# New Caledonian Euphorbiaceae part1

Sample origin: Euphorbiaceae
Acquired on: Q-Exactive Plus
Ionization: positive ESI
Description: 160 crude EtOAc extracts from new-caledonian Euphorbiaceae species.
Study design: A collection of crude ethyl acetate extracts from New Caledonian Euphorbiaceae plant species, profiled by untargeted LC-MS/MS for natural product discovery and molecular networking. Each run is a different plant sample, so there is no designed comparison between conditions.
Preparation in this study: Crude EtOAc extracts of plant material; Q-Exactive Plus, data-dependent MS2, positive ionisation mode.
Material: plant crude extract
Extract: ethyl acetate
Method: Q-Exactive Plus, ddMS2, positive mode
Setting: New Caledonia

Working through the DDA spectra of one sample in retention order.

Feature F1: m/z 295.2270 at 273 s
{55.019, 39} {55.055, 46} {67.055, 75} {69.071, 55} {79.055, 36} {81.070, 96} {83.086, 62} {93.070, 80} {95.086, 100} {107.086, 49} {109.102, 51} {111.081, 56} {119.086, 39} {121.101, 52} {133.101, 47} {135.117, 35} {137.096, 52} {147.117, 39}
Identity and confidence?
Fragments: 95.086 C7H11+, 93.070 C7H9+, 81.070 C6H9+. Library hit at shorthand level: FA 18:3;O | C18H30O3 | [M+H]+.

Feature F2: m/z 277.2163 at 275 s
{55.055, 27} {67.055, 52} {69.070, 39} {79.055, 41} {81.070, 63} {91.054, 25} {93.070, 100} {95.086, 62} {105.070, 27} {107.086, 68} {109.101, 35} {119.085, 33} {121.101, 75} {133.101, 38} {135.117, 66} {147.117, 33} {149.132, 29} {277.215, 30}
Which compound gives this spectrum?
Fragments: 107.086 C8H11+, 95.086 C7H11+, 93.070 C7H9+, 81.070 C6H9+, 79.055 C6H7+, 67.055 C5H7+. C18H28O2, seen as [M+H]+: FA 18:4.

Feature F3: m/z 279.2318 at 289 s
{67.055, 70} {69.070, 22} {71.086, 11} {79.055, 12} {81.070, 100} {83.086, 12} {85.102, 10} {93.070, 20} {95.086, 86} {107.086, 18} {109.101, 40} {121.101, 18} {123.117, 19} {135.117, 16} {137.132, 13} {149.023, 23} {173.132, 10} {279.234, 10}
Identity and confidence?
Fragment formulas: 95.086 C7H11+, 81.070 C6H9+, 67.055 C5H7+. Lipid FA 18:2;O (C18H32O3, [M+H-H2O]+), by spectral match.

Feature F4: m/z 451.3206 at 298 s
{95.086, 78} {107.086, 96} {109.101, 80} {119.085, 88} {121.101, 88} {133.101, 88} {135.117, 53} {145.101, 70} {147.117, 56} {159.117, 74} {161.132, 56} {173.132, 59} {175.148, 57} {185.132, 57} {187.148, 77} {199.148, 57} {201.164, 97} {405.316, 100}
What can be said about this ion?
Losses: CH2O2 (formic acid (or H2O + CO)) to 405.316. [M+H]+ of C30H42O3. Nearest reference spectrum Dysolenticin B, CC(C)=CC1C=C(C2CCC3(C)C4=CCC5C(C)(C)C(=O)CCC5(C)C4CCC23C)C(=O)O1; the fit is partial, so an isomer is as likely.

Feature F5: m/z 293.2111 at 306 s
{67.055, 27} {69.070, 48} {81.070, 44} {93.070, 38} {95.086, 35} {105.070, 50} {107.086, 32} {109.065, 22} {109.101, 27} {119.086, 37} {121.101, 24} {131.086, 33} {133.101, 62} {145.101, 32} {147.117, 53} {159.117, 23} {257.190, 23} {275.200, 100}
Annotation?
Losses: H2O (water) to 275.200. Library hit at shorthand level: FA 18:2;O3 | C18H32O5 | [M+H-2H2O]+. The places of the oxygens and of any double bond are not determined.

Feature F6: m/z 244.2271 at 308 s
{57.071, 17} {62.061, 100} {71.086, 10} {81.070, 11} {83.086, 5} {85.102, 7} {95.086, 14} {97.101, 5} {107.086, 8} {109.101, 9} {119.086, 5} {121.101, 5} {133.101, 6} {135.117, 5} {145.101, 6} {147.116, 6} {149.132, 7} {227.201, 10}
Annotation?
Main product ions: 62.061 C2H8NO+, 57.071 C4H9+. Fragments are those of a N-acylethanolamine. Mass fits NAE 12:0, C14H29NO2, as [M+H]+.

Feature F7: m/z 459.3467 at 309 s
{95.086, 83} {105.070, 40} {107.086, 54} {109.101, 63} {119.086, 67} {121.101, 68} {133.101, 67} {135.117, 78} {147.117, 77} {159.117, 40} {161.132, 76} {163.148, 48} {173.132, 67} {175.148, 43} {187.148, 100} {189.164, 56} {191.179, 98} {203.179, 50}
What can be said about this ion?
[M+H]+ of C29H46O4. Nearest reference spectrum Platanic acid, CC(=O)C1CCC2(C(=O)O)CCC3(C)C(CCC4C5(C)CCC(O)C(C)(C)C5CCC43C)C12; the fit is partial, so an isomer is as likely.

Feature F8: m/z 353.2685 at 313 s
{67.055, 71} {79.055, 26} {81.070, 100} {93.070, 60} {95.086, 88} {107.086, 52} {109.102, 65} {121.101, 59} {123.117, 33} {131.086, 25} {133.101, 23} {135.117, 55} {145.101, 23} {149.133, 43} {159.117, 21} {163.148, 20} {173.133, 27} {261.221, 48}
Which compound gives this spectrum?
Peaks explained: 95.086 C7H11+, 81.070 C6H9+. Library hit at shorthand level: MG 18:3 | C21H36O4 | [M+H]+.

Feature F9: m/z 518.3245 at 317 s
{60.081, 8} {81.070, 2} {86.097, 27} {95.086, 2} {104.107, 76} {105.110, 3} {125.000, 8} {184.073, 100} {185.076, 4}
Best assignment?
Fragments: 184.073 C5H15NO4P+, 104.107 C5H14NO+. [M+H]+ of LPC 18:3, C26H48NO7P (rule-based lipid annotation).

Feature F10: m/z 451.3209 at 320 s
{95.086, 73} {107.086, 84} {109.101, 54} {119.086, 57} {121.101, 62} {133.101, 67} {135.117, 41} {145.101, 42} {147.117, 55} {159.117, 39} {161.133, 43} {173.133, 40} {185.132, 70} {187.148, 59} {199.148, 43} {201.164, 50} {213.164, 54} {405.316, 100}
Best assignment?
[M+H]+ of C30H42O3. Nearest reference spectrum Dysolenticin B, CC(C)=CC1C=C(C2CCC3(C)C4=CCC5C(C)(C)C(=O)CCC5(C)C4CCC23C)C(=O)O1; the fit is partial, so an isomer is as likely.

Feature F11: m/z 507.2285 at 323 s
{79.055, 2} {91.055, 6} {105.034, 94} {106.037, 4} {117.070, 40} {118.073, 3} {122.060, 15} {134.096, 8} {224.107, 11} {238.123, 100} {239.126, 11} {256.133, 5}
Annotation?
Fragments: 238.123 C16H16NO+, 117.070 C9H9+, 105.034 C7H5O+. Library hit: Asperphenamate; C32H30N2O4; [M+H]+; C(COC(=O)C(Cc1ccccc1)NC(=O)c1ccccc1)(Cc1ccccc1)NC(=O)c1ccccc1.

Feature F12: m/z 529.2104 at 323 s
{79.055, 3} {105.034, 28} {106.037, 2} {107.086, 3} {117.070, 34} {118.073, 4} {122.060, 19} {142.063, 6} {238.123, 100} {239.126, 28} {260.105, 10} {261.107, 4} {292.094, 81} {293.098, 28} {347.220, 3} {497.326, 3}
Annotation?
Main product ions: 292.094 C16H15NNaO3+, 238.123 C16H16NO+, 117.070 C9H9+, 105.034 C7H5O+. Level 3: C32H30N2O4 | [M+Na]+ | Asperphenamate or isomer | O=C(NC(COC(=O)C(Cc1ccccc1)NC(=O)c1ccccc1)Cc1ccccc1)c1ccccc1

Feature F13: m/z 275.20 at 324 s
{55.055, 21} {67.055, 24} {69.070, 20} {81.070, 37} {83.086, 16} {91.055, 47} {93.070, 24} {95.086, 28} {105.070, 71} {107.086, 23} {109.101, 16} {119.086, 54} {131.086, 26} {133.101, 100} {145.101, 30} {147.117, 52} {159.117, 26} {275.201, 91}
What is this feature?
Not annotated.

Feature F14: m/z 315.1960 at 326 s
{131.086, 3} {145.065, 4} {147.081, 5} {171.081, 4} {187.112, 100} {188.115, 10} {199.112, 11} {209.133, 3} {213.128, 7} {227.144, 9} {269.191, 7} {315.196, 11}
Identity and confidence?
Neutral losses: C4H8O2 (C4H8O2) to 227.144. [M+H]+, C20H26O3, CC(C)c1ccc2c(c1)C(=O)CC1C(C)(C(=O)O)CCCC21C, 1,4a-dimethyl-9-oxo-7-propan-2-yl-3,4,10,10a-tetrahydro-2H-phenanthrene-1-carboxylic acid [level 2]

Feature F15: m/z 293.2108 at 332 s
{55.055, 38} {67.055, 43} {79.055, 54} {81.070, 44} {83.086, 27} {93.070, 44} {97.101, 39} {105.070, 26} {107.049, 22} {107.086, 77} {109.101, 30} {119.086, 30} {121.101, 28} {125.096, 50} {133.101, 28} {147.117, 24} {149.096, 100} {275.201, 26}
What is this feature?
Main product ions: 149.096 C10H13O+, 125.096 C8H13O+, 107.086 C8H11+, 93.070 C7H9+, 81.070 C6H9+, 79.055 C6H7+. Lipid FA 18:3;O2 (C18H30O4, [M+H-H2O]+), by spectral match.

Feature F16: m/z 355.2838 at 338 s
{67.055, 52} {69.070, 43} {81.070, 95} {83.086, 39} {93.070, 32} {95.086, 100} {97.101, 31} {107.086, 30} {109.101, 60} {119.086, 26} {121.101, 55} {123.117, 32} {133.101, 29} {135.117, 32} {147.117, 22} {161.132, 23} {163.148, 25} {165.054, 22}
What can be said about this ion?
C21H38O4, [M+H]+: MG 18:2 or an isomer (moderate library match).

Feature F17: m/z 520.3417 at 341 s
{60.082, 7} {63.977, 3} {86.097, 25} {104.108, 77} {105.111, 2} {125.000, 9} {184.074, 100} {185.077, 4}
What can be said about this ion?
Main product ions: 184.074 C5H15NO4P+, 125.000 C2H6O4P+, 104.108 C5H14NO+, 86.097 C5H12N+. Fragments are those of a lysophosphatidylcholine. Mass fits LPC 18:2, C26H50NO7P, as [M+H]+. Double-bond position and branching are not determined.

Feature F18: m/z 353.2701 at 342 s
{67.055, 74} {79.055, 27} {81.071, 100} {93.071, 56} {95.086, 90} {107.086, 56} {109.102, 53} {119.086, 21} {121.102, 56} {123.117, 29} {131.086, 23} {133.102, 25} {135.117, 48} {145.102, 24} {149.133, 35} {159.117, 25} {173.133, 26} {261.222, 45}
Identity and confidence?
Lipid MG 18:3 (C21H36O4, [M+H]+), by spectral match.

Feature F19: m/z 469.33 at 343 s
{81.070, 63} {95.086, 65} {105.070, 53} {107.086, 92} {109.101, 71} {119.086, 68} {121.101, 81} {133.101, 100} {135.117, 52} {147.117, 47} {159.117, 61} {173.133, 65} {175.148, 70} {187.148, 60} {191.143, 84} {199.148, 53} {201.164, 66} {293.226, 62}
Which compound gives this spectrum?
[M+H]+ of C30H44O4; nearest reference C12=C3CC(=O)C4C5(C)CCC(=O)C(C)(C)C5CCC4(C)C3(C)CCC1(C)CCC(C)(C(=O)O)C2, or a close isomer.

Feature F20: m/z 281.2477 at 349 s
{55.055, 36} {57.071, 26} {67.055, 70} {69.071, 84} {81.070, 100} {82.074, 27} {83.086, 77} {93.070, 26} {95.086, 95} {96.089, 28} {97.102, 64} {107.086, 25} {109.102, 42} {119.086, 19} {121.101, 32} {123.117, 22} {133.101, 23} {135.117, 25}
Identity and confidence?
Fragments: 95.086 C7H11+, 81.070 C6H9+. Lipid FA 18:2 (C18H32O2, [M+H]+), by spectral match.

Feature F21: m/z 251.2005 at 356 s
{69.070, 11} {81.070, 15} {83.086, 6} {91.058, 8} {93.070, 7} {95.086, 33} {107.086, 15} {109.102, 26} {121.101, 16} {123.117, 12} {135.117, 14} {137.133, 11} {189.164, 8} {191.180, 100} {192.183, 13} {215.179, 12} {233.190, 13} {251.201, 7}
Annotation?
Sclareolide, C16H26O2, [M+H]+, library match (level 2). SMILES C12CC(=O)OC1(C)CCC1C(C)(C)CCCC12C

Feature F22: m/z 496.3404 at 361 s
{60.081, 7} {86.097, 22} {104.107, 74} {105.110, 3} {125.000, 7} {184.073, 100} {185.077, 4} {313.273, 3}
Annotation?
Lipid: LPC 16:0 (C24H50NO7P, [M+H]+).

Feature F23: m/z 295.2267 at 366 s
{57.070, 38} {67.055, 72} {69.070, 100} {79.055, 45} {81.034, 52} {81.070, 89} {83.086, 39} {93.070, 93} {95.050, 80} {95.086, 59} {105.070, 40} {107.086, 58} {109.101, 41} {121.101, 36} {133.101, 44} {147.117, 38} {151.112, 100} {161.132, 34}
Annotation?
Assigned ions: 151.112 C10H15O+, 69.070 C5H9+. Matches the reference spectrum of FA 18:3;O: C18H30O3, ion [M+H]+.

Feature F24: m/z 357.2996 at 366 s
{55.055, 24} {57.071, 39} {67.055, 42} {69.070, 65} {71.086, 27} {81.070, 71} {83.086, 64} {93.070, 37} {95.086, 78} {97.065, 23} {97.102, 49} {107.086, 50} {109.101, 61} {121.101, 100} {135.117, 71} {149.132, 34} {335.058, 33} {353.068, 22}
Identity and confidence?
Fragment formulas: 109.101 C8H13+, 107.086 C8H11+, 95.086 C7H11+, 83.086 C6H11+, 81.070 C6H9+, 69.070 C5H9+. MG 18:1, C21H40O4, [M+H]+ (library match).

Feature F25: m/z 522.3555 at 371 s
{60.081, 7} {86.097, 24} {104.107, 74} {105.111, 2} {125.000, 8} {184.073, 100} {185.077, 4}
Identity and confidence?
Fragment formulas: 184.073 C5H15NO4P+, 104.107 C5H14NO+. [M+H]+ of LPC 18:1, C26H52NO7P (rule-based lipid annotation).

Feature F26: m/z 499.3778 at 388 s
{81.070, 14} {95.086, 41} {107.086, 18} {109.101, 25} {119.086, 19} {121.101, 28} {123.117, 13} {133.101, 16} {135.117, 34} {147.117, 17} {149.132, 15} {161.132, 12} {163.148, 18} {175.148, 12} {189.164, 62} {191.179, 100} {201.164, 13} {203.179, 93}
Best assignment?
Main product ions: 203.179 C15H23+, 191.179 C14H23+, 189.164 C14H21+. Level 2: Ursolic acid 3-acetate | C32H50O4 | [M+H]+ | C1CC(C)C(C)C2C3=CCC4C5(C)CCC(OC(C)=O)C(C)(C)C5CCC4(C)C3(C)CCC12C(=O)O The isomer Oleanolic acid 3-acetate (CC(=O)OC1CCC2(C)C(CCC3(C)C2CC=C2C4CC(C)(C)CCC4(C(=O)O)CCC23C)C1(C)C) fits about as well.

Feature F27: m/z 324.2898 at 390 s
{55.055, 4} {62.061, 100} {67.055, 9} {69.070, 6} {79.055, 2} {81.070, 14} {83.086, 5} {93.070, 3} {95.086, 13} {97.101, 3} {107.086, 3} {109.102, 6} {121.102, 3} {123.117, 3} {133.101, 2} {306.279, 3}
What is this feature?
Fragment formulas: 95.086 C7H11+, 81.070 C6H9+, 62.061 C2H8NO+. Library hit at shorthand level: NAE 18:2 | C20H37NO2 | [M+H]+.

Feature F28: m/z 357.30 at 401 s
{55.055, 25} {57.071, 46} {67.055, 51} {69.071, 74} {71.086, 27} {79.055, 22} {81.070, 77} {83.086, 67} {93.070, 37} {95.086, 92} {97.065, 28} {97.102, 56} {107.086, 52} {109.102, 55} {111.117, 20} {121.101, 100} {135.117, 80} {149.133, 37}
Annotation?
Main product ions: 109.102 C8H13+, 97.102 C7H13+, 95.086 C7H11+, 83.086 C6H11+, 81.070 C6H9+, 69.071 C5H9+. Lipid MG 18:1 (C21H40O4, [M+H]+), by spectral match.

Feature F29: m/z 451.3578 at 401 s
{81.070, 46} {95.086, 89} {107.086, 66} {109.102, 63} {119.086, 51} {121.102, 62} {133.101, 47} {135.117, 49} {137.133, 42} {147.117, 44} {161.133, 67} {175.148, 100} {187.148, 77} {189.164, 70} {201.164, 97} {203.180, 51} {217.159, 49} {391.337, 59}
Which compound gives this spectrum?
[M+H-H2O]+, C31H48O3, C=C(C)C1CCC2(C(=O)OC)CCC3(C)C(CCC4C5(C)CCC(=O)C(C)(C)C5CCC43C)C12, methyl betulonate [level 2]
